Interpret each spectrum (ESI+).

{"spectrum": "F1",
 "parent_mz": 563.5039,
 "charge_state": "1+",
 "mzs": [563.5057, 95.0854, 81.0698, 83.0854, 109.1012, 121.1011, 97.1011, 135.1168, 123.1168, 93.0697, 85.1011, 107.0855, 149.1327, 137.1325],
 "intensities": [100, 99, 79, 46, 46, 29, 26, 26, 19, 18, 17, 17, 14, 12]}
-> Ion C36H67O4+, likely [M+H-H2O]+ of C36H68O5; structure open. Likely class: Glycerolipids. (p = 0.93). It comes off at 10.8 min.
Peak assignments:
  m/z 81.0698 C6H9+
  m/z 83.0854 C6H11+
  m/z 85.1011 C6H13+
  m/z 93.0697 C7H9+
  m/z 95.0854 C7H11+
  m/z 97.1011 C7H13+
  m/z 107.0855 C8H11+
  m/z 109.1012 C8H13+
  m/z 121.1011 C9H13+
  m/z 123.1168 C9H15+
  m/z 135.1168 C10H15+
  m/z 137.1325 C10H17+
  m/z 149.1327 C11H17+
  m/z 563.5057 precursor

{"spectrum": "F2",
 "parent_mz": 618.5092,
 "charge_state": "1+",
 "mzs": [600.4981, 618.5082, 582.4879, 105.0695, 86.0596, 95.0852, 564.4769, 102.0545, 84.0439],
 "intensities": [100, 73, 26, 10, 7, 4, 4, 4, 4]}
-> Ion C38H68NO5+, likely [M+H]+ of C38H67NO5; structure open. Likely class: Prenol lipids. (p = 0.97). It comes off at 10.6 min.
Peak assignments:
  m/z 86.0596 C4H8NO+
  m/z 95.0852 C7H11+
  m/z 105.0695 C8H9+
  m/z 582.4879 C38H64NO3+ loss of 2 H2O
  m/z 600.4981 C38H66NO4+ loss of H2O
  m/z 618.5082 precursor

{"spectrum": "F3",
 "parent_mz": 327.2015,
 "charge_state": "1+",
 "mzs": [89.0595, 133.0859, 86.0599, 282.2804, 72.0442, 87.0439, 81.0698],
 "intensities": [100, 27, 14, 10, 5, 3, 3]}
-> C14H30O8, seen as [M+H]+; assigned to heptaethylene glycol, OCCOCCOCCOCCOCCOCCOCCO. Likely class: Organooxygen compounds. (p = 0.94). It comes off at 10.8 min.
Peak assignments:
  m/z 89.0595 C4H9O2+ from *CCOCCO
  m/z 133.0859 C6H13O3+ from *CCOCCOCCO
Ranked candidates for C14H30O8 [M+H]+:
  heptaethylene glycol, OCCOCCOCCOCCOCCOCCOCCO 0.94
  none of these 0.06

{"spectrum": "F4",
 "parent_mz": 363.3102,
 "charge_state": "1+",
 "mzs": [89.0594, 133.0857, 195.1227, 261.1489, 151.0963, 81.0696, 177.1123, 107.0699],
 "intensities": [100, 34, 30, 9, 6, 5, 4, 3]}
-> Ion C20H43O5+, likely [M+H]+ of C20H42O5; structure open. (p = 0.98). It comes off at 10.8 min.
Peak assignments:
  m/z 81.0696 C6H9+
  m/z 151.0963 C6H15O4+
  m/z 195.1227 C8H19O5+ loss of C12H24
Ranked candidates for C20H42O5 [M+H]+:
  3,6,9,12-Tetraoxatetracosan-1-ol, CCCCCCCCCCCCOCCOCCOCCOCCO 0.30
  2-[2-[2-(2-dodecan-2-yloxyethoxy)ethoxy]ethoxy]ethanol, CCCCCCCCCCC(C)OCCOCCOCCOCCO 0.08
  none of these 0.62

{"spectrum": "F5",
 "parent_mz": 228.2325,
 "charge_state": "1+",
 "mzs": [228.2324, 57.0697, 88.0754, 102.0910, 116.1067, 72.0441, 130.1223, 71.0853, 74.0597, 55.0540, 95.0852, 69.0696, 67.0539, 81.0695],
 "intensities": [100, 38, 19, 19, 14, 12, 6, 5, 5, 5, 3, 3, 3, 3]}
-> [M+H]+ of C14H29NO: Tetradecanamide, CCCCCCCCCCCCCC(N)=O, or an isomer much like it. Likely class: Fatty Acyls. (p = 0.91). It comes off at 10.6 min.
Peak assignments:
  m/z 55.0540 C4H7+ loss of C10H23NO
  m/z 57.0697 C4H9+ loss of C10H21NO
  m/z 67.0539 C5H7+ loss of C9H23NO
  m/z 69.0696 C5H9+ loss of C9H21NO
  m/z 71.0853 C5H11+ loss of C9H19NO
  m/z 72.0441 C3H6NO+ loss of C11H24
  m/z 74.0597 C3H8NO+ loss of C11H22
  m/z 81.0695 C6H9+ loss of C8H21NO
  m/z 88.0754 C4H10NO+ loss of C10H20
  m/z 95.0852 C7H11+ loss of C7H19NO
  m/z 102.0910 C5H12NO+ loss of C9H18
  m/z 116.1067 C6H14NO+ loss of C8H16
  m/z 130.1223 C7H16NO+ loss of C7H14
  m/z 228.2324 precursor
Ranked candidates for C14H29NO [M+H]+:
  Tetradecanamide, CCCCCCCCCCCCCC(N)=O 0.91
  none of these 0.09

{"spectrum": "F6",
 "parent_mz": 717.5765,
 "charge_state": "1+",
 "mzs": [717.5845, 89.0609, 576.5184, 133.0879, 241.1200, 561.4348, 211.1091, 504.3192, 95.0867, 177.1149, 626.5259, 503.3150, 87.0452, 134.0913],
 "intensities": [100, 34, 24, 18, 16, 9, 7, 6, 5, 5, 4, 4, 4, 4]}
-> Unknown. It comes off at 10.6 min.

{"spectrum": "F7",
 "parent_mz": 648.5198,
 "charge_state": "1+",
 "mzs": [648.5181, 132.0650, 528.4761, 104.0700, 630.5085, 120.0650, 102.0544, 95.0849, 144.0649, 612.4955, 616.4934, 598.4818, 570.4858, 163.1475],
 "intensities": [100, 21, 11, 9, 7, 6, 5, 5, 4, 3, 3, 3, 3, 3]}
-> Tentative composition C39H70NO6+. (p = 0.84). It comes off at 10.7 min.
Peak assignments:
  m/z 95.0849 C7H11+
  m/z 102.0544 C4H8NO2+
  m/z 104.0700 C4H10NO2+
  m/z 120.0650 C4H10NO3+
  m/z 132.0650 C5H10NO3+
  m/z 144.0649 C6H10NO3+
  m/z 163.1475 C12H19+
  m/z 528.4761 C35H62NO2+ loss of C4H8O4
  m/z 598.4818 C38H64NO4+ loss of CH6O2
  m/z 616.4934 C38H66NO5+ loss of CH4O
  m/z 630.5085 C39H68NO5+ loss of H2O
  m/z 648.5181 precursor

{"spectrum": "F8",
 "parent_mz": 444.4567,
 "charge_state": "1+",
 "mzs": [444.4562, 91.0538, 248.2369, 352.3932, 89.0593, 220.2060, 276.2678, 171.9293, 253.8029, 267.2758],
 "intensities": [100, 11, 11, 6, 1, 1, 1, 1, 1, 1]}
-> Composition C31H58N+; not identified further. Likely class: Benzene and substituted derivatives. (p = 0.99). It comes off at 10.6 min.
Peak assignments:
  m/z 91.0538 C7H7+
  m/z 220.2060 C15H26N+
  m/z 248.2369 C17H30N+ loss of C14H28
  m/z 276.2678 C19H34N+ loss of C12H24
  m/z 352.3932 C24H50N+ loss of C7H8
  m/z 444.4562 precursor

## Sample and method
Source: Streptomyces coelicolor
Mass spectrometer: Orbitrap ID-X
Study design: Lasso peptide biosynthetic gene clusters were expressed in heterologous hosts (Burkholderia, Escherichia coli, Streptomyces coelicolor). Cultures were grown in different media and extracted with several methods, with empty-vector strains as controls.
Method: Orbitrap ID-X LC-MS/MS
Extract: butanol
Project: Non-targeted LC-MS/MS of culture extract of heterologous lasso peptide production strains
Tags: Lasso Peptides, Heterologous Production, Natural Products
